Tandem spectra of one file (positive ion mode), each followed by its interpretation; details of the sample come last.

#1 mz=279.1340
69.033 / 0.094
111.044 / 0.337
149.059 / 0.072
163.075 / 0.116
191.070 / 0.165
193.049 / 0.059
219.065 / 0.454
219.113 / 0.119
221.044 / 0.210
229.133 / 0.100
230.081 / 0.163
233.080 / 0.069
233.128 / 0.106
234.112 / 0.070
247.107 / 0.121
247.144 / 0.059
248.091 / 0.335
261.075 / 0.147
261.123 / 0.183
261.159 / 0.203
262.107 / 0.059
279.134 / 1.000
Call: Ion formula probably C14H19N2O4+. (p = 0.72). Eluted at 3.2 min.
Peak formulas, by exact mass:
- m/z 279.134 C14H19N2O4+ (precursor)
- m/z 262.107 C14H16NO4+ (NH3 lost)
- m/z 261.123 C14H17N2O3+ (H2O lost)
- m/z 248.091 C13H14NO4+ (CH5N lost)
- m/z 247.107 C13H15N2O3+ (CH4O lost)
- m/z 234.112 C13H16NO3+ (CH3NO lost)
- m/z 233.128 C13H17N2O2+ (CH2O2 lost)
- m/z 233.080 C13H13O4+ (CH6N2 lost)
- m/z 230.081 C13H12NO3+ (CH7NO lost)
- m/z 219.113 C12H15N2O2+ (C2H4O2 lost)
- m/z 219.065 C12H11O4+ (C2H8N2 lost)
- m/z 193.049 C10H9O4+ (C4H10N2 lost)
- m/z 191.070 C11H11O3+ (C3H8N2O lost)
- m/z 163.075 C10H11O2+
- m/z 149.059 C9H9O2+
- m/z 111.044 C6H7O2+
- m/z 69.033 C4H5O+

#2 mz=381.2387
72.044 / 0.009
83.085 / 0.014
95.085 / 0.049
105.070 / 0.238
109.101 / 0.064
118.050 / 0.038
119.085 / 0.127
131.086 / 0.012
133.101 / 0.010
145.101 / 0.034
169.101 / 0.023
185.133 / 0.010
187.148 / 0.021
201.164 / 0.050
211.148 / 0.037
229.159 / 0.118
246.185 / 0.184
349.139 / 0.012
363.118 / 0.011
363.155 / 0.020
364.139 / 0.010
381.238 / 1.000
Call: Ion formula probably C20H33N2O5+. This ion alone may not settle the call. (p = 0.76). Eluted at 3.2 min.
Peak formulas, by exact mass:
- m/z 381.238 C20H33N2O5+ (precursor)
- m/z 246.185 C16H24NO+
- m/z 229.159 C16H21O+
- m/z 201.164 C15H21+
- m/z 187.148 C14H19+
- m/z 185.133 C14H17+
- m/z 169.101 C13H13+
- m/z 145.101 C11H13+
- m/z 133.101 C10H13+
- m/z 131.086 C10H11+
- m/z 119.085 C9H11+
- m/z 118.050 C4H8NO3+
- m/z 109.101 C8H13+
- m/z 105.070 C8H9+
- m/z 95.085 C7H11+
- m/z 83.085 C6H11+

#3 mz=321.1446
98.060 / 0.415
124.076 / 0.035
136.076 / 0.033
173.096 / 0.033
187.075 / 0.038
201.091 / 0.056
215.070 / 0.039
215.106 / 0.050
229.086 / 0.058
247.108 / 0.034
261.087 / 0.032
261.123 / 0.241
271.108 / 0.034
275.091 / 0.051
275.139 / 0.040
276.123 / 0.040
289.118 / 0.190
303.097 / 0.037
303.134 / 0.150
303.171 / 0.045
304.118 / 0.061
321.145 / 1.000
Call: Composition C16H21N2O5+; not identified further. (p = 0.99). Eluted at 3.2 min.
Peak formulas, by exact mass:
- m/z 321.145 C16H21N2O5+ (precursor)
- m/z 304.118 C16H18NO5+ (NH3 lost)
- m/z 303.134 C16H19N2O4+ (H2O lost)
- m/z 289.118 C15H17N2O4+ (CH4O lost)
- m/z 276.123 C15H18NO4+ (CH3NO lost)
- m/z 275.139 C15H19N2O3+ (CH2O2 lost)
- m/z 275.091 C15H15O5+ (CH6N2 lost)
- m/z 271.108 C15H15N2O3+ (CH6O2 lost)
- m/z 261.123 C14H17N2O3+ (C2H4O2 lost)
- m/z 261.087 C13H13N2O4+ (C3H8O lost)
- m/z 247.108 C13H15N2O3+ (C3H6O2 lost)
- m/z 229.086 C14H13O3+ (C2H8N2O2 lost)
- m/z 215.106 C14H15O2+
- m/z 215.070 C13H11O3+
- m/z 201.091 C13H13O2+
- m/z 187.075 C12H11O2+
- m/z 173.096 C12H13O+
- m/z 136.076 C8H10NO+
- m/z 124.076 C7H10NO+
- m/z 98.060 C5H8NO+

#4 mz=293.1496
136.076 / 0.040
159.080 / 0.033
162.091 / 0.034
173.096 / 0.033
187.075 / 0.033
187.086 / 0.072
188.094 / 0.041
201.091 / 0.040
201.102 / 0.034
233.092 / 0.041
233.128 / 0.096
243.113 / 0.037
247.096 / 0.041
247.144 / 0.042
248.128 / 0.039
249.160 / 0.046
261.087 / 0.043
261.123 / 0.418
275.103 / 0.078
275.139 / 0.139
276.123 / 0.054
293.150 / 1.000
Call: Composition C15H21N2O4+; not identified further. (p = 0.97). Eluted at 3.2 min.
Peak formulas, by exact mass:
- m/z 293.150 C15H21N2O4+ (precursor)
- m/z 276.123 C15H18NO4+ (NH3 lost)
- m/z 275.139 C15H19N2O3+ (H2O lost)
- m/z 261.123 C14H17N2O3+ (CH4O lost)
- m/z 249.160 C14H21N2O2+ (CO2 lost)
- m/z 248.128 C14H18NO3+ (CH3NO lost)
- m/z 247.144 C14H19N2O2+ (CH2O2 lost)
- m/z 247.096 C14H15O4+ (CH6N2 lost)
- m/z 243.113 C14H15N2O2+ (CH6O2 lost)
- m/z 233.128 C13H17N2O2+ (C2H4O2 lost)
- m/z 233.092 C12H13N2O3+ (C3H8O lost)
- m/z 201.102 C12H13N2O+ (C3H8O3 lost)
- m/z 201.091 C13H13O2+ (C2H8N2O2 lost)
- m/z 187.086 C11H11N2O+
- m/z 187.075 C12H11O2+
- m/z 173.096 C12H13O+
- m/z 162.091 C10H12NO+
- m/z 159.080 C11H11O+
- m/z 136.076 C8H10NO+

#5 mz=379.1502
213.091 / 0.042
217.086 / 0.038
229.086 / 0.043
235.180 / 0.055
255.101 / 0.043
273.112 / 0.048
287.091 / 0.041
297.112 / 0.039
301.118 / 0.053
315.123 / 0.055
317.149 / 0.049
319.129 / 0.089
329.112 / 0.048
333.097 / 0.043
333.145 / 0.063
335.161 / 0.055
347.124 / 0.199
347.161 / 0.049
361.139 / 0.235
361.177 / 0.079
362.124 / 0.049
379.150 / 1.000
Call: Ion formula probably C18H23N2O7+. (p = 0.88). Eluted at 3.2 min.
Peak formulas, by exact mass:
- m/z 379.150 C18H23N2O7+ (precursor)
- m/z 362.124 C18H20NO7+ (NH3 lost)
- m/z 361.139 C18H21N2O6+ (H2O lost)
- m/z 347.124 C17H19N2O6+ (CH4O lost)
- m/z 335.161 C17H23N2O5+ (CO2 lost)
- m/z 329.112 C17H17N2O5+ (CH6O2 lost)
- m/z 319.129 C16H19N2O5+ (C2H4O2 lost)
- m/z 317.149 C17H21N2O4+ (CH2O3 lost)
- m/z 301.118 C16H17N2O4+ (C2H6O3 lost)
- m/z 287.091 C16H15O5+ (C2H8N2O2 lost)
- m/z 273.112 C16H17O4+
- m/z 255.101 C16H15O3+
- m/z 229.086 C14H13O3+
- m/z 217.086 C13H13O3+
- m/z 213.091 C14H13O2+

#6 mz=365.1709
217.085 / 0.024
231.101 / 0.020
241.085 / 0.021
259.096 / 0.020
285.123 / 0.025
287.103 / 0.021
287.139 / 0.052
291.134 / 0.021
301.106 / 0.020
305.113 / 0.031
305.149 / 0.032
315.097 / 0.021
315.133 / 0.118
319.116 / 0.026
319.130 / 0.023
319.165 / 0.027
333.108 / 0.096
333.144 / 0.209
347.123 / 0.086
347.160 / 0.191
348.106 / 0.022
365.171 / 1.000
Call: Composition C18H25N2O6+; not identified further. (p = 0.97). Eluted at 3.2 min.
Peak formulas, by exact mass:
- m/z 365.171 C18H25N2O6+ (precursor)
- m/z 347.160 C18H23N2O5+ (H2O lost)
- m/z 333.144 C17H21N2O5+ (CH4O lost)
- m/z 319.165 C17H23N2O4+ (CH2O2 lost)
- m/z 319.116 C17H19O6+ (CH6N2 lost)
- m/z 315.133 C17H19N2O4+ (CH6O2 lost)
- m/z 305.149 C16H21N2O4+ (C2H4O2 lost)
- m/z 305.113 C15H17N2O5+ (C3H8O lost)
- m/z 301.106 C17H17O5+ (CH8N2O lost)
- m/z 291.134 C15H19N2O4+ (C3H6O2 lost)
- m/z 287.139 C16H19N2O3+ (C2H6O3 lost)
- m/z 287.103 C15H15N2O4+ (C3H10O2 lost)
- m/z 285.123 C16H17N2O3+ (C2H8O3 lost)
- m/z 259.096 C15H15O4+
- m/z 241.085 C15H13O3+
- m/z 231.101 C14H15O3+
- m/z 217.085 C13H13O3+

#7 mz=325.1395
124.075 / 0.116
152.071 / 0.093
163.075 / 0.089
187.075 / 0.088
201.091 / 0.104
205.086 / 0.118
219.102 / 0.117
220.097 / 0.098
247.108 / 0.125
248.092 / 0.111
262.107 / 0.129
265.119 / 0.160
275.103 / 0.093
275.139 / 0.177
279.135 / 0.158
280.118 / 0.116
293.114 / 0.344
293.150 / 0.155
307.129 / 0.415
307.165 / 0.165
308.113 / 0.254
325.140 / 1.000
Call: Composition C15H21N2O6+; not identified further. (p = 1.00). Eluted at 3.2 min.
Peak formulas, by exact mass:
- m/z 325.140 C15H21N2O6+ (precursor)
- m/z 308.113 C15H18NO6+ (NH3 lost)
- m/z 307.129 C15H19N2O5+ (H2O lost)
- m/z 293.114 C14H17N2O5+ (CH4O lost)
- m/z 280.118 C14H18NO5+ (CH3NO lost)
- m/z 275.103 C14H15N2O4+ (CH6O2 lost)
- m/z 262.107 C14H16NO4+ (CH5NO2 lost)
- m/z 248.092 C13H14NO4+ (C2H7NO2 lost)
- m/z 247.108 C13H15N2O3+ (C2H6O3 lost)
- m/z 220.097 C12H14NO3+
- m/z 219.102 C13H15O3+
- m/z 205.086 C12H13O3+
- m/z 201.091 C13H13O2+
- m/z 187.075 C12H11O2+
- m/z 163.075 C10H11O2+
- m/z 152.071 C8H10NO2+
- m/z 124.075 C7H10NO+

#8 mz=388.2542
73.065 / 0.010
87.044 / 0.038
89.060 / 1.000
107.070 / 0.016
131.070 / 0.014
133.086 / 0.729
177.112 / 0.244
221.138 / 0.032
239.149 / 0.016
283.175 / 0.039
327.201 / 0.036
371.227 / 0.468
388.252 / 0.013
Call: [M+NH4]+ of C16H34O9: Octaethylene glycol, OCCOCCOCCOCCOCCOCCOCCOCCO. Class: Organooxygen compounds. (p = 0.92). Eluted at 3.2 min.
Peak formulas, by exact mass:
- m/z 388.252 C16H38NO9+ (precursor)
- m/z 371.227 C16H35O9+ (NH3 lost)
- m/z 177.112 C8H17O4+ from *CCOCCOCCOCCO
- m/z 133.086 C6H13O3+ from *CCOCCOCCO
- m/z 89.060 C4H9O2+ from *CCOCCO
Chance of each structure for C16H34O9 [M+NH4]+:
- 92% Octaethylene glycol, OCCOCCOCCOCCOCCOCCOCCOCCO
- 8% none of these

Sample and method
Mass spectrometer: Orbitrap Fusion Lumos
This injection: material: algal extract mixed with marine dissolved organic matter; method: positive mode, MS2, Orbitrap Fusion Lumos
Dataset: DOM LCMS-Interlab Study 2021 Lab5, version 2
